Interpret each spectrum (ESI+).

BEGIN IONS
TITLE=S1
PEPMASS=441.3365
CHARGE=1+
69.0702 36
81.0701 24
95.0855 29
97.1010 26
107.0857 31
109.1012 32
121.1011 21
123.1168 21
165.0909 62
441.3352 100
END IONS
Peaks explained: 109.1012 C8H13+, 69.0702 C5H9+. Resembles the [M+H]+ spectrum of Ergosterol peroxide (CC(C)C(C)C=CC(C)C1CCC2C1(C)CCC1C23C=CC2(CC(O)CCC12C)OO3, m/z 429.3363); the precursor differs by +C. Ion C29H45O3+, neutral C29H44O3. The formula is firmer than the structure. Observed at 417 s.

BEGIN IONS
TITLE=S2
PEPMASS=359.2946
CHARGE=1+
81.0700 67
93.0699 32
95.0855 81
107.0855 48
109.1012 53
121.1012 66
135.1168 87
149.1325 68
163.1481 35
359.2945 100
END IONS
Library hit: Lithocholic acid; C24H40O3; [M+H-H2O]+; CC(CCC(=O)O)C1CCC2C3CCC4CC(O)CCC4(C)C3CCC12C. Belongs to Lipids and lipid-like molecules > Steroids and steroid derivatives. Observed at 407 s.

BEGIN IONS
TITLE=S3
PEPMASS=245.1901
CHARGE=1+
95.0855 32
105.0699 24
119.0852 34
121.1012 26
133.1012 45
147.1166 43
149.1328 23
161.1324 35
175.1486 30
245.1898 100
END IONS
Peaks explained: 175.1486 C13H19+, 161.1324 C12H17+, 147.1166 C11H15+, 119.0852 C9H11+, 105.0699 C8H9+, 95.0855 C7H11+. Composition C17H25O+; not identified further. Estimated probability 1.00. Observed at 402 s.

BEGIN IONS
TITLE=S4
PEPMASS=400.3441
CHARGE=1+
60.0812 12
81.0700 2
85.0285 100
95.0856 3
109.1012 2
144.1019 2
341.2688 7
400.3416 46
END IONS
Peaks explained: 341.2688 C20H37O4+, 85.0285 C4H5O2+, 60.0812 C3H10N+. Composition C23H46NO4+; not identified further. Likely class: Fatty Acyls. Estimated probability 1.00. Observed at 411 s.

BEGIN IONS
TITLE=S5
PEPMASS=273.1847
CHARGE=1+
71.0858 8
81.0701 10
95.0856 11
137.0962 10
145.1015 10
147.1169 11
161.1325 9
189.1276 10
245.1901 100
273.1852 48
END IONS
Assigned ions: 245.1901 C17H25O+, 189.1276 C13H17O+, 147.1169 C11H15+, 95.0856 C7H11+. Composition C18H25O2+; not identified further. Estimated probability 1.00. Observed at 401 s.

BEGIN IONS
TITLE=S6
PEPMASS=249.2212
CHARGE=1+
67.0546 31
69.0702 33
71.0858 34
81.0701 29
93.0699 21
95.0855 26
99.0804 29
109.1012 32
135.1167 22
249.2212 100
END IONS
Peaks explained: 71.0858 C5H11+, 69.0702 C5H9+. Composition C17H29O+; not identified further. Estimated probability 1.00. Observed at 391 s.

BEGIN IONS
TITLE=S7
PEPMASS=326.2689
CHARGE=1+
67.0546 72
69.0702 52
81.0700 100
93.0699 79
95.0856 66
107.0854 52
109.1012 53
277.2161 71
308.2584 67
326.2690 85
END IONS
Fragment formulas: 308.2584 C19H34NO2+, 109.1012 C8H13+, 95.0856 C7H11+, 93.0699 C7H9+, 81.0700 C6H9+, 67.0546 C5H7+. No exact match. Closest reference: FA 18:2;O ([M+H]+ 297.2424), shifted by +29.0265 (+CH3N). Formula C19H35NO3, [M+H]+. The formula is firmer than the structure. Observed at 394 s.

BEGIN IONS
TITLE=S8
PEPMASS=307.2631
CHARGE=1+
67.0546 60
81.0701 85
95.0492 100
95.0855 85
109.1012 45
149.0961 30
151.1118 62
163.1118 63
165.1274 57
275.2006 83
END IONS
Main product ions: 95.0855 C7H11+, 95.0492 C6H7O+, 81.0701 C6H9+. Composition C20H35O2+; not identified further. Estimated probability 1.00. Observed at 418 s.

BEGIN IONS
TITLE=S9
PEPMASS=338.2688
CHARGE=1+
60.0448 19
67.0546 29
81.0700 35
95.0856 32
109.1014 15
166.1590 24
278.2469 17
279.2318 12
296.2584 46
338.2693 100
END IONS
Fragments: 296.2584 C18H34NO2+, 166.1590 C11H20N+, 95.0856 C7H11+, 81.0700 C6H9+, 67.0546 C5H7+, 60.0448 C2H6NO+. Composition C20H36NO3+; not identified further. Estimated probability 1.00. Observed at 415 s.

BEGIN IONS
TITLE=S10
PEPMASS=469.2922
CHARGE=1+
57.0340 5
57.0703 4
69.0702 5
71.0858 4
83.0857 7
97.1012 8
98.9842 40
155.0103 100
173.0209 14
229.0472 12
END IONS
Assigned ions: 229.0472 C6H14O7P+, 173.0209 C3H10O6P+, 155.0103 C3H8O5P+, 98.9842 H4O4P+, 97.1012 C7H13+, 83.0857 C6H11+. Lipid LPG O-16:1 (C22H45O8P, [M+H]+); chains and positions are not fixed. Estimated probability 0.93. Observed at 394 s.

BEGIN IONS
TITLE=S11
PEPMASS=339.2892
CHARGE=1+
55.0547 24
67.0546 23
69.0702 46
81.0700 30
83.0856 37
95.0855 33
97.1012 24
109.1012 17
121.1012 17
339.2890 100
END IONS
Peaks explained: 95.0855 C7H11+, 83.0856 C6H11+, 81.0700 C6H9+, 69.0702 C5H9+. Composition C21H39O3+; not identified further. Likely class: Glycerolipids. Estimated probability 1.00. Observed at 391 s.

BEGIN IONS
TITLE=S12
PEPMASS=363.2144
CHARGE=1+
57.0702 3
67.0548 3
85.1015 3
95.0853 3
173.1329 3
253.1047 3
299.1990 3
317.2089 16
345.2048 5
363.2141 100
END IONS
Fragment formulas: 317.2089 C18H30NaO3+, 299.1990 C18H28NaO2+. C19H32NaO5+; most likely C19H32O5 as [M+Na]+. No structure assigned. Estimated probability 0.96. Observed at 387 s.

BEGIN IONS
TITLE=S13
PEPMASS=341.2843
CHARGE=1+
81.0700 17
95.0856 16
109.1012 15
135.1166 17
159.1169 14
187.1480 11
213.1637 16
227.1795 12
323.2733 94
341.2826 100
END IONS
Fragment formulas: 323.2733 C24H35+, 213.1637 C16H21+, 95.0856 C7H11+, 81.0700 C6H9+. Composition C24H37O+; not identified further. Likely class: Steroids and steroid derivatives. Estimated probability 1.00. Observed at 407 s.
Possible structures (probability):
  CC(CCC=O)C1CCC2C3CCC4CC(O)CCC4(C)C3=CCC12C as [M+H-H2O]+ 0.04
  CC(=O)CCCC1CCC2C3CC=C4CC(O)CCC4(C)C3CCC12C as [M+H-H2O]+ 0.03
  Lithocholic acid, CC(CCC(=O)O)C1CCC2C3CCC4CC(O)CCC4(C)C3CCC12C as [M+H-2H2O]+ 0.03
  not listed 0.90

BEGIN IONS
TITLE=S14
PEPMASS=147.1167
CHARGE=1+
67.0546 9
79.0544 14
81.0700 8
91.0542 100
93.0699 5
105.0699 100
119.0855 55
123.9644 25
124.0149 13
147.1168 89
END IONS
Main product ions: 119.0855 C9H11+, 105.0699 C8H9+, 91.0542 C7H7+. Composition C11H15+; not identified further. Estimated probability 1.00. Observed at 396 s.

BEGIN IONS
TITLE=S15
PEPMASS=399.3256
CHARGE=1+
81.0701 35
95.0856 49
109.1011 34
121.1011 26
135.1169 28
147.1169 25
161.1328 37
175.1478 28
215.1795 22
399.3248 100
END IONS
Fragments: 161.1328 C12H17+, 109.1011 C8H13+, 95.0856 C7H11+, 81.0701 C6H9+. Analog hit: ChenoDeoxyCholic acid | CC(CCC(=O)O)C1CCC2C3C(O)CC4CC(O)CCC4(C)C3CCC12C | [M+H-2H2O]+ | delta +42.0470 | +C3H6. That gives C27H43O2+. The scaffold is a hypothesis. Observed at 403 s.

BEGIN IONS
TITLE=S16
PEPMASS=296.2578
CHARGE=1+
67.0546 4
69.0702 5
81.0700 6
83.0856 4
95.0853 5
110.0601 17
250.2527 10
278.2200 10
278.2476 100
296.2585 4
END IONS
Fragments: 278.2476 C18H32NO+, 110.0601 C6H8NO+. Composition C18H34NO2+; not identified further. Estimated probability 0.99. Observed at 404 s.

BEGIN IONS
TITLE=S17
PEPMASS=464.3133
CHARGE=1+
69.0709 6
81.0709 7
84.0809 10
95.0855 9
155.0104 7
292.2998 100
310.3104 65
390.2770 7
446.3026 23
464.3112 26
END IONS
Assigned ions: 446.3026 C23H45NO5P+, 310.3104 C20H40NO+, 292.2998 C20H38N+. C23H47NO6P+; most likely C23H46NO6P as [M+H]+. No structure assigned. Likely class: Glycerophospholipids. Estimated probability 0.97. Observed at 393 s.
Possible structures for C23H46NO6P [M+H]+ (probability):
  CCCCCC=CCC=CCCCCCCCCNCCOP(=O)(O)OCC(O)CO (in silico) 0.13
  not listed 0.87

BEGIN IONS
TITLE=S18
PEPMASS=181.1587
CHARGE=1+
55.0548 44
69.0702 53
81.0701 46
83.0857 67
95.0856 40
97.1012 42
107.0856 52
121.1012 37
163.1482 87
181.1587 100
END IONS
Composition C12H21O+; not identified further. Estimated probability 1.00. Observed at 420 s.

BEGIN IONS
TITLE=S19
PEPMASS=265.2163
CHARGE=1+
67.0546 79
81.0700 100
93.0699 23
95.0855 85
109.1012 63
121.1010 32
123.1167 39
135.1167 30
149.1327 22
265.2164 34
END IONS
Peaks explained: 109.1012 C8H13+, 95.0855 C7H11+, 81.0700 C6H9+, 67.0546 C5H7+. Composition C17H29O2+; not identified further. Estimated probability 1.00. Observed at 386 s.

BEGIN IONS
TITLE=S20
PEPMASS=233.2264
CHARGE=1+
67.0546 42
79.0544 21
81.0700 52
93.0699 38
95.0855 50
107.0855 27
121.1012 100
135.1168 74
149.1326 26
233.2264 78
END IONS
Assigned ions: 95.0855 C7H11+, 81.0700 C6H9+, 67.0546 C5H7+. Composition C17H29+; not identified further. Estimated probability 1.00. Observed at 415 s.

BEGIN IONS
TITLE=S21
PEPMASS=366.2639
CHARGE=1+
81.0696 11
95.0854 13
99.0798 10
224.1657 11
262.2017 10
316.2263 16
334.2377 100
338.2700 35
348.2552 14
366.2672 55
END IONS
Peaks explained: 338.2700 C20H36NO3+, 334.2377 C20H32NO3+. Composition C21H36NO4+; not identified further. Estimated probability 0.99. Observed at 402 s.
Possible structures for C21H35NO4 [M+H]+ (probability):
  CCCCCC(=O)C=CC1CCCC(=O)N1CCCCCCC(=O)OC 0.11
  CCCCCCCNC1=C(C(=O)CCC)C(=O)C(C(=O)OC)C(C)(C)C1 0.05
  not listed 0.84

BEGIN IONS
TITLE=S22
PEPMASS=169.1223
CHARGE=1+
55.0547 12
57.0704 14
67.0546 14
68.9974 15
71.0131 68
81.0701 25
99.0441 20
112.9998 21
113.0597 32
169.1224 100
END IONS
Fragment formulas: 113.0597 C6H9O2+, 99.0441 C5H7O2+, 81.0701 C6H9+, 71.0131 C3H3O2+, 68.9974 C3HO2+, 57.0704 C4H9+. Composition C10H17O2+; not identified further. Estimated probability 1.00. Observed at 411 s.

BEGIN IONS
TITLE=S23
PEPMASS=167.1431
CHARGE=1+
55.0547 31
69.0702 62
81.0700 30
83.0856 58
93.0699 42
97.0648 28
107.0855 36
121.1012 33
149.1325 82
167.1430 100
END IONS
Main product ions: 149.1325 C11H17+, 107.0855 C8H11+, 93.0699 C7H9+, 83.0856 C6H11+, 69.0702 C5H9+, 55.0547 C4H7+. Composition C11H19O+; not identified further. Estimated probability 1.00. Observed at 419 s.

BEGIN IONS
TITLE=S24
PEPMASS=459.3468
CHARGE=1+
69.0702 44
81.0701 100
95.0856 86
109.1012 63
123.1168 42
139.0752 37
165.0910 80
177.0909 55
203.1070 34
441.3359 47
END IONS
Assigned ions: 441.3359 C29H45O3+, 177.0909 C11H13O2+, 165.0910 C10H13O2+, 109.1012 C8H13+, 95.0856 C7H11+, 81.0701 C6H9+. Composition C29H47O4+; not identified further. Likely class: Prenol lipids. Estimated probability 0.99. Observed at 410 s.

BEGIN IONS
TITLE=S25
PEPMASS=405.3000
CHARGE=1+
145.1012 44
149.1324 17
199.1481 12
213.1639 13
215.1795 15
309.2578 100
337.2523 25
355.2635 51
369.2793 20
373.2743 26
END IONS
The precursor loses CH4O (methanol) to 373.2743, H4O2 (two waters) to 369.2793. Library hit: methyl (3alpha)-3-hydroxy-12-oxocholan-24-oate; C25H40O4; [M+H]+; OC1CCC2(C)C(CCC3C2CC(=O)C2(C)C(C(C)CCC(=O)OC)CCC32)C1. A positional isomer or stereoisomer could give the same spectrum. Compound class: Steroids and steroid derivatives. Observed at 385 s.

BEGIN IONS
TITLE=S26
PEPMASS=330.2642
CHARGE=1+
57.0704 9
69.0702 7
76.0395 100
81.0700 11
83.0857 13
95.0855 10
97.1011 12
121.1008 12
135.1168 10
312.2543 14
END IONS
Losses: H2O (water) to 312.2543. [M+H]+ of 3-hydroxyhexadecanoyl glycine (C18H35NO4); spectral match. CCCCCCCCCCCCCC(O)CC(=O)NCC(=O)O Chain isomers are possible. Compound class: Organic acids and derivatives > Carboxylic acids and derivatives. Observed at 389 s.

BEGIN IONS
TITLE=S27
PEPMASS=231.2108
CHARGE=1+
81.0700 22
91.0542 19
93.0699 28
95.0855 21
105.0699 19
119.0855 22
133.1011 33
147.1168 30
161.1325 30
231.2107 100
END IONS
Assigned ions: 161.1325 C12H17+, 147.1168 C11H15+, 93.0699 C7H9+. Composition C17H27+; not identified further. Estimated probability 1.00. Observed at 395 s.

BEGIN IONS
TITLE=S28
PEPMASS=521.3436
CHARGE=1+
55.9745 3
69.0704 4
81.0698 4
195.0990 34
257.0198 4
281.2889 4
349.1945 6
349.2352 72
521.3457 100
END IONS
No annotation. Observed at 399 s.

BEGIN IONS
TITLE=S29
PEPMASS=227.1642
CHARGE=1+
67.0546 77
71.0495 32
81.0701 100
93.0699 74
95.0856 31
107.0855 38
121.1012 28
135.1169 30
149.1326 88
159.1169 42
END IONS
Fragment formulas: 159.1169 C12H15+, 149.1326 C11H17+, 107.0855 C8H11+, 93.0699 C7H9+, 81.0701 C6H9+, 67.0546 C5H7+. Composition C13H23O3+; not identified further. Likely class: Fatty Acyls. Estimated probability 1.00. Observed at 388 s.

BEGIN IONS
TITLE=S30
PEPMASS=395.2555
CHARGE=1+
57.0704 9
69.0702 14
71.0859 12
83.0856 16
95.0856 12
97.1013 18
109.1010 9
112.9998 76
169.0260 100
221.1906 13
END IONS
Composition C24H36NaO3+; not identified further. This ion alone may not settle the call. Estimated probability 0.94. Observed at 405 s.

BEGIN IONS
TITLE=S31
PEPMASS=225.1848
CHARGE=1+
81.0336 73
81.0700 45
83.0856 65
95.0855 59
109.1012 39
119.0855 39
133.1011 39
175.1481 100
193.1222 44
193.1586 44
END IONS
Assigned ions: 175.1481 C13H19+, 83.0856 C6H11+, 81.0336 C5H5O+. Composition C14H25O2+; not identified further. Likely class: Fatty Acyls. Estimated probability 0.98. Observed at 395 s.

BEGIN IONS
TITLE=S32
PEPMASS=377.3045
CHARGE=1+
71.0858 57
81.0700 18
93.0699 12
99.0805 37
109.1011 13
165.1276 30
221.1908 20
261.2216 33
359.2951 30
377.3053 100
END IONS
Fragments: 359.2951 C24H39O2+, 261.2216 C18H29O+, 221.1908 C15H25O+, 165.1276 C11H17O+, 99.0805 C6H11O+, 71.0858 C5H11+. Composition C24H41O3+; not identified further. Estimated probability 0.96. Observed at 417 s.

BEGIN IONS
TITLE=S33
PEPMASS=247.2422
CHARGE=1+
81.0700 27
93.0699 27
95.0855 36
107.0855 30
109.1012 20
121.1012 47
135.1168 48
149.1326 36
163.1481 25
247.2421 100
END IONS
Fragment formulas: 163.1481 C12H19+, 149.1326 C11H17+, 107.0855 C8H11+, 95.0855 C7H11+, 93.0699 C7H9+, 81.0700 C6H9+. Composition C18H31+; not identified further. Estimated probability 1.00. Observed at 420 s.

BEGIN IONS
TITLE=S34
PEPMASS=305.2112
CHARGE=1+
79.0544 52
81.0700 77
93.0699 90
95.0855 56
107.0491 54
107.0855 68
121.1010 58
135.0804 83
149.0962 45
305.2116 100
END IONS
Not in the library, but it fragments like 5-(1,2,4a,5-tetramethyl-7-oxo-3,4,8,8a-tetrahydro-2H-naphthalen-1-yl)-3-methylpentanoic acid (CC1=CC(=O)CC2C1(C)CCC(C)C2(C)CCC(C)CC(=O)O) offset by -16.0313 = -CH4. Formula C19H28O3, [M+H]+. The scaffold is a hypothesis. Observed at 389 s.

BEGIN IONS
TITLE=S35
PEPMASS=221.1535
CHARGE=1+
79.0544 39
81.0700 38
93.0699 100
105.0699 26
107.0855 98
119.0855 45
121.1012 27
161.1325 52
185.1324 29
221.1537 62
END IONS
Fragments: 161.1325 C12H17+, 119.0855 C9H11+, 107.0855 C8H11+, 93.0699 C7H9+. Composition C14H21O2+; not identified further. Estimated probability 1.00. Observed at 391 s.

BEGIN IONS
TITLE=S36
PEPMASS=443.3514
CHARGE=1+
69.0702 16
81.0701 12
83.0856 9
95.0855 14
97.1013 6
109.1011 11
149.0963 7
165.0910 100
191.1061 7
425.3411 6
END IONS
Fragments: 165.0910 C10H13O2+, 95.0855 C7H11+, 81.0701 C6H9+, 69.0702 C5H9+. Composition C29H47O3+; not identified further. Likely class: Prenol lipids. Estimated probability 1.00. Observed at 402 s.

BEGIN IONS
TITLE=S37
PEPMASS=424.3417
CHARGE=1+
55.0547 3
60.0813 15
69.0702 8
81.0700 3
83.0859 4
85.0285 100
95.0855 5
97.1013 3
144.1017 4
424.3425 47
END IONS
Fragments: 95.0855 C7H11+, 85.0285 C4H5O2+, 69.0702 C5H9+, 60.0813 C3H10N+. Composition C25H46NO4+; not identified further. Likely class: Fatty Acyls. Estimated probability 1.00. Observed at 395 s.

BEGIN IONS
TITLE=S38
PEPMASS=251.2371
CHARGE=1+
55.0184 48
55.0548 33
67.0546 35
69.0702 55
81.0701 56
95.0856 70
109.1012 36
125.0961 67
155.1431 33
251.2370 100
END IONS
Peaks explained: 125.0961 C8H13O+, 109.1012 C8H13+, 95.0856 C7H11+, 81.0701 C6H9+, 69.0702 C5H9+, 55.0184 C3H3O+. Composition C17H31O+; not identified further. Estimated probability 1.00. Observed at 410 s.

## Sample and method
Source given for the study: environmental samples
Mass spectrometer: Q Exactive
Preparation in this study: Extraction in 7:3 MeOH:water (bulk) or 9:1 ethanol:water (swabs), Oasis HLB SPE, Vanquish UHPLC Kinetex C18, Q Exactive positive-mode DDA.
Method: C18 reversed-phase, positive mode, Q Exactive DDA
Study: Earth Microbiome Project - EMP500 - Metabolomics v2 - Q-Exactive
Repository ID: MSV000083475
